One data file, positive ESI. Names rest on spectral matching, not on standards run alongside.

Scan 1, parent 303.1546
strong (>30%): 213.1232 [C10H17N2O3+ (C3H6O3 lost)] 303.1541 [C13H23N2O6+ (precursor)]
medium (5-30%): 70.0653 [C4H8N+] 84.0808 [C5H10N+] 112.1118 [C7H14N+] 123.0914 [C7H11N2+]
weak (<5%): 67.0542 72.0811 [C4H10N+] 72.9901 102.0545 103.1022 110.0710 114.0661 116.0711 129.1019 130.0864 [C6H12NO2+] 140.0694 158.0802 175.1180 176.9454 182.0792 214.1262 224.8686 257.1114 285.1450 [C13H21N2O5+ (H2O lost)]
-> Best ion formula, uncertain: C13H23N2O6+. This ion alone may not settle the call. Estimated probability 0.66. It comes off at 0.3 min.

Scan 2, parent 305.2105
strong (>30%): 287.2006 [C19H27O2+ (H2O lost)] 305.2101 [C19H29O3+ (precursor)]
medium (5-30%): 95.0855 [C7H11+] 109.1012 [C8H13+] 119.9526 121.1006 [C9H13+] 123.0805 [C8H11O+] 133.1008 [C10H13+] 135.1166 [C10H15+] 145.1006 [C11H13+] 170.0707 175.1123 [C12H15O+] 180.1024 227.1786 [C17H23+ (C2H6O3 lost)] 245.1899 [C17H25O+ (C2H4O2 lost)] 269.1894 [C19H25O+ (2 H2O lost)] 287.2307
-> Ion C19H29O3+, likely [M+H]+ of C19H28O3; structure open. Estimated probability 0.91. It comes off at 4.2 min.

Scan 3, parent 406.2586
strong (>30%): 96.0444 [C5H6NO+] 406.2598 [C23H36NO5+ (precursor)]
weak (<5%): 67.0144 95.0853 293.7390 302.0501
-> The ion is C23H36NO5+. Estimated probability 0.91. It comes off at 4.4 min.
Chance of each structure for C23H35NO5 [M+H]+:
0.06 CCON=C(C)C1CCC2(O)C3=CC(=O)C4CC(O)C(O)CC4(C)C3CCC12C
0.04 CON=C(C)C1CCC2(O)C3=CC(=O)C4(C)CC(O)C(O)CC4(C)C3CCC12C
0.90 other

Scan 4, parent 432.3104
strong (>30%): 76.0396 [C2H6NO2+] 158.0807 [C7H12NO3+ from *C(C)CCC(=O)NCC(=O)O] 161.1322 [C12H17+] 339.2682 [C24H35O+ (C2H7NO3 lost)] 414.3005 [C26H40NO3+ (H2O lost)]
medium (5-30%): 81.0701 [C6H9+] 93.0701 [C7H9+] 95.0854 [C7H11+] 105.0697 [C8H9+] 107.0854 [C8H11+] 109.1013 [C8H13+] 119.0854 [C9H11+] 121.1014 [C9H13+] 133.1014 [C10H13+] 135.1169 [C10H15+] 145.1010 [C11H13+] 147.1168 [C11H15+] 149.1328 [C11H17+] 159.1164 [C12H15+] 163.1122 [C11H15O+] 163.1481 [C12H19+] 173.1321 [C13H17+] 175.1481 [C13H19+] 177.1274 [C12H17O+] 189.1637 [C14H21+] 199.1472 201.1637 [C15H21+] 203.1423 [C14H19O+] 203.1794 [C15H23+] 215.1798 [C16H23+] 229.1589 [C16H21O+] 321.2582 [C24H33+] 415.3034 432.3097 [C26H42NO4+ (precursor)]
weak (<5%): 322.2604 381.3142
-> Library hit: Glycoursodeoxycholic acid; C26H43NO5; [M+H-H2O]+; CC(CCC(=O)NCC(=O)O)C1CCC2C3C(O)CC4CC(O)CCC4(C)C3CCC12C. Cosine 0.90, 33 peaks. It comes off at 4.6 min.

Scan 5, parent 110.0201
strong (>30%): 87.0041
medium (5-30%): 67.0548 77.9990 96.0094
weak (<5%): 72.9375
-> Unassigned. It comes off at 5.7 min.

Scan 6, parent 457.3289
strong (>30%): 415.2810 [C24H40NaO4+ (C3H6 lost)] 416.2863
medium (5-30%): 396.9370 417.2882 457.3292 [C27H46NaO4+ (precursor)]
-> Ion C27H46NaO4+, likely [M+Na]+ of C27H46O4; structure open. Class: Steroids and steroid derivatives. Estimated probability 0.93. It comes off at 5.7 min.
Chance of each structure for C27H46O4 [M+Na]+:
0.06 CC(C)OC(=O)CCC(C)C1CCC2C3C(O)CC4CC(O)CCC4(C)C3CCC12C
0.05 CC(C)OC(=O)CCC(C)C1CCC2C3CCC4CC(O)CCC4(C)C3CC(O)C12C (in silico)
0.89 other

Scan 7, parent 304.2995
strong (>30%): 91.0543 [C7H7+] 304.2997 [C21H38N+ (precursor)]
medium (5-30%): 58.0656 [C3H8N+] 212.2379 [C14H30N+ (C7H8 lost)]
weak (<5%): 79.8727 90.9770 91.9521 144.1486
-> The ion is C21H38N+. Estimated probability 1.00. It comes off at 6.3 min.

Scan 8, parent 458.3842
strong (>30%): 83.0857 [C6H11+] 118.1226 [C6H16NO+] 270.2431 [C16H32NO2+]
medium (5-30%): 55.0547 [C4H7+] 80.9478 81.9941 252.2325 [C16H30NO+] 271.2458 288.2549 394.3019 452.2130
-> Ion C26H52NO5+, likely [M+H]+ of C26H51NO5; structure open. Class: Fatty Acyls. Estimated probability 0.97. It comes off at 7.4 min.

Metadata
Organism or sample type: Rattus
Acquired on: Q Exactive
Preparation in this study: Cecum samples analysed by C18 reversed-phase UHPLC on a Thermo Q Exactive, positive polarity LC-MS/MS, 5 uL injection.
Material: cecum
Method: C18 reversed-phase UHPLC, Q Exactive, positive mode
Dataset: SEED - Rat Cecum
